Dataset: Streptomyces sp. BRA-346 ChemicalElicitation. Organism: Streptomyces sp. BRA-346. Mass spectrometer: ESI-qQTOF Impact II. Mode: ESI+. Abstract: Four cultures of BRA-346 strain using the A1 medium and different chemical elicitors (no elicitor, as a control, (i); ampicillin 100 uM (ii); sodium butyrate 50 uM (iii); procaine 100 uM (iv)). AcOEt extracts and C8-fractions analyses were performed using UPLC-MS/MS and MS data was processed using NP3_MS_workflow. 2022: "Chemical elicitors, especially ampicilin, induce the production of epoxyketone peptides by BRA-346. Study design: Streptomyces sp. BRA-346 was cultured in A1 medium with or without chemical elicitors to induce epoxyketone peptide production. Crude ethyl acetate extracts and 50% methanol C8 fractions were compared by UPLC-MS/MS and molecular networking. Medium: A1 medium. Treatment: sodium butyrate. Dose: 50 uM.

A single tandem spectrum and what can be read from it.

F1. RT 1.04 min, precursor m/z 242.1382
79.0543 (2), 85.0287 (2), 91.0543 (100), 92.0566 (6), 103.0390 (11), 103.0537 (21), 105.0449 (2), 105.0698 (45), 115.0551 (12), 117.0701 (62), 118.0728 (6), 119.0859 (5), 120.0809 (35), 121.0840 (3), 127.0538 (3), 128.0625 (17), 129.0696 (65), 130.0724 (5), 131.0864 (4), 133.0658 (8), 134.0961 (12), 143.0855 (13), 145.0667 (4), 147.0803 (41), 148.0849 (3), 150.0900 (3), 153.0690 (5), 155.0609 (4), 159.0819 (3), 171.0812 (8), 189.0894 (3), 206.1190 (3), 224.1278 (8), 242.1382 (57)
Fragment formulas: 129.0696 C10H9+, 117.0701 C9H9+, 105.0698 C8H9+, 91.0543 C7H7+. Ion C12H20NO4+, likely [M+H]+ of C12H19NO4; structure open. Likely class: Benzene and substituted derivatives. Estimated probability 1.00.
